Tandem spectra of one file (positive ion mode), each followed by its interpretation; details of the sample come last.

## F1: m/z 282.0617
81.0697 [5] (C6H9+) / 95.0855 [7] (C7H11+) / 125.0959 [6] (C8H13O+) / 129.0904 [5] (C7H13O2+) / 136.0210 [6] (C7H6NS+) / 167.9936 [100] (C7H6NS2+) / 168.9963 [7] / 179.9932 [10] (C8H6NS2+) / 236.0562 [46] (C12H14NS2+ (CH2O2 lost)) / 237.0586 [6] / 264.0511 [50] (C13H14NOS2+ (H2O lost)) / 265.0544 [6] / 265.2160 [26] / 282.0620 [51] (precursor)
Annotation?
Ion C13H16NO2S2+, likely [M+H]+ of C13H15NO2S2; structure open. RT = 10.7 min

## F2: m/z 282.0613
81.0695 [5] (C6H9+) / 95.0851 [7] (C7H11+) / 109.1009 [5] (C8H13+) / 129.0903 [5] (C7H13O2+) / 136.0225 [5] / 167.9938 [100] (C7H6NS2+) / 168.9961 [9] / 169.9903 [6] / 179.9937 [13] (C8H6NS2+) / 236.0570 [36] / 237.0581 [4] / 264.0514 [42] (C13H14NOS2+ (H2O lost)) / 265.2163 [17] / 282.0614 [39] (precursor)
Best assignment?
Ion C13H16NO2S2+, likely [M+H]+ of C13H15NO2S2; structure open. RT = 10.7 min

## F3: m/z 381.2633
81.0689 [8] (C6H9+) / 93.0695 [12] (C7H9+) / 95.0495 [8] (C6H7O+) / 95.0856 [9] (C7H11+) / 109.0641 [21] (C7H9O+) / 119.0856 [8] (C9H11+) / 121.0653 [11] (C8H9O+) / 163.1116 [16] (C11H15O+) / 165.1274 [40] (C11H17O+) / 167.9929 [8] / 191.1427 [8] (C13H19O+) / 289.2165 [47] (C19H29O2+ (C3H8O3 lost)) / 290.2196 [9] / 381.2641 [100] (precursor)
Annotation?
The ion is C22H37O5+. RT = 10.7 min

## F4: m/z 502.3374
72.0440 [9] (C3H6NO+) / 121.1012 [14] (C9H13+) / 139.1115 [14] (C9H15O+) / 157.1225 [4] (C9H17O2+) / 184.1696 [34] (C11H22NO+) / 185.1729 [5] / 212.1644 [100] (C12H22NO2+) / 213.1680 [11] / 273.1699 [20] (C14H25O5+) / 286.2010 [17] (C15H28NO4+) / 304.2109 [5] (C15H30NO5+) / 484.3252 [33] (C26H46NO7+ (H2O lost)) / 485.3271 [10] / 502.3370 [21] (precursor)
What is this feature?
Best ion formula, uncertain: C26H48NO8+. RT = 10.7 min

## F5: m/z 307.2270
81.0697 [6] (C6H9+) / 91.0546 [4] (C7H7+) / 93.0699 [5] (C7H9+) / 95.0492 [6] (C6H7O+) / 95.0857 [8] (C7H11+) / 109.0644 [52] (C7H9O+) / 120.0808 [7] / 145.1004 [4] (C11H13+) / 165.1271 [27] (C11H17O+) / 204.1743 [4] / 250.1805 [5] / 251.1642 [8] (C15H23O3+ (C4H8 lost)) / 289.2157 [5] (C19H29O2+ (H2O lost)) / 307.2269 [100] (precursor)
Best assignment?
Precursor ion composition C19H31O3+; no structure assigned. RT = 10.8 min

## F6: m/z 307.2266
81.0693 [12] (C6H9+) / 91.0535 [8] (C7H7+) / 93.0697 [10] (C7H9+) / 95.0489 [11] (C6H7O+) / 95.0855 [13] (C7H11+) / 109.0643 [80] (C7H9O+) / 119.0853 [7] (C9H11+) / 120.0807 [14] / 121.0641 [7] (C8H9O+) / 165.1270 [24] (C11H17O+) / 250.1797 [9] / 251.1647 [11] / 289.2160 [7] (C19H29O2+ (H2O lost)) / 307.2261 [100] (precursor)
What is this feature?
Formula only (level 4): ion C19H31O3+; adduct uncertain. RT = 10.8 min

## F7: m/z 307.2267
81.0700 [10] (C6H9+) / 93.0697 [11] (C7H9+) / 95.0491 [10] (C6H7O+) / 95.0853 [19] (C7H11+) / 105.0693 [14] (C8H9+) / 107.0853 [11] (C8H11+) / 109.0646 [83] (C7H9O+) / 111.0437 [12] (C6H7O2+) / 120.0806 [23] / 165.1276 [24] (C11H17O+) / 204.1751 [11] / 250.1807 [13] / 251.1645 [13] (C15H23O3+ (C4H8 lost)) / 307.2266 [100] (precursor)
Best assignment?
Level 4: C19H31O3+. RT = 10.8 min

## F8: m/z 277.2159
77.0385 [12] (C6H5+) / 79.0538 [49] (C6H7+) / 81.0697 [21] (C6H9+) / 91.0539 [27] (C7H7+) / 93.0696 [69] (C7H9+) / 95.0854 [17] (C7H11+) / 105.0698 [13] (C8H9+) / 107.0852 [38] (C8H11+) / 109.1005 [11] (C8H13+) / 119.0854 [10] (C9H11+) / 121.1007 [44] (C9H13+) / 135.1168 [36] (C10H15+) / 149.1320 [20] (C11H17+) / 277.2157 [100] (precursor)
Annotation?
The ion is C18H29O2+. RT = 11.0 min

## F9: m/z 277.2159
77.0385 [13] (C6H5+) / 79.0540 [41] (C6H7+) / 81.0696 [16] (C6H9+) / 91.0540 [26] (C7H7+) / 93.0696 [72] (C7H9+) / 95.0851 [16] (C7H11+) / 105.0700 [14] (C8H9+) / 107.0850 [36] (C8H11+) / 109.1006 [11] (C8H13+) / 121.1010 [39] (C9H13+) / 133.1013 [12] (C10H13+) / 135.1165 [39] (C10H15+) / 149.1321 [16] (C11H17+) / 277.2158 [100] (precursor)
Which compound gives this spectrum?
The ion is C18H29O2+. RT = 11.0 min

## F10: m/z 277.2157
77.0384 [16] (C6H5+) / 79.0540 [65] (C6H7+) / 81.0699 [29] (C6H9+) / 91.0541 [38] (C7H7+) / 93.0696 [98] (C7H9+) / 95.0855 [21] (C7H11+) / 105.0699 [15] (C8H9+) / 107.0852 [47] (C8H11+) / 109.1009 [12] (C8H13+) / 121.1010 [47] (C9H13+) / 133.1020 [12] / 135.1165 [46] (C10H15+) / 149.1320 [17] (C11H17+) / 277.2163 [100] (precursor)
What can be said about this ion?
The ion is C18H29O2+. RT = 11.1 min

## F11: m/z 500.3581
72.0440 [9] (C3H6NO+) / 95.0847 [5] (C7H11+) / 121.1008 [8] (C9H13+) / 184.1694 [31] (C11H22NO+) / 212.1643 [100] (C12H22NO2+) / 213.1674 [11] / 230.1750 [4] (C12H24NO3+) / 271.1910 [15] / 286.2006 [14] (C15H28NO4+) / 304.2106 [5] (C15H30NO5+) / 482.3481 [34] (C27H48NO6+ (H2O lost)) / 483.3508 [9] / 500.3573 [23] (precursor)
What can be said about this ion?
Ion C27H50NO7+, likely [M+H]+ of C27H49NO7; structure open. RT = 11.1 min

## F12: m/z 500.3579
72.0443 [9] (C3H6NO+) / 93.0692 [5] (C7H9+) / 95.0848 [8] (C7H11+) / 121.1007 [13] (C9H13+) / 167.9935 [7] / 184.1690 [38] (C11H22NO+) / 212.1647 [100] (C12H22NO2+) / 213.1682 [12] / 271.1906 [11] (C15H27O4+) / 286.2022 [15] / 482.3478 [37] (C27H48NO6+ (H2O lost)) / 483.3486 [9] / 500.3584 [27] (precursor)
What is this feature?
Ion C27H50NO7+, likely [M+H]+ of C27H49NO7; structure open. RT = 11.1 min

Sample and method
Sample origin: Burkholderia cenocepacia
Instrument: impact II
Preparation in this study: Cultures extracted with ethyl acetate or C18 SPE; extracts analysed by UPLC-HRMS/MS on a Bruker impact II in positive mode.
Method: positive mode, impact II
Medium: M9 minimal medium
Extract: C18 SPE
Strain: J2315
Dataset: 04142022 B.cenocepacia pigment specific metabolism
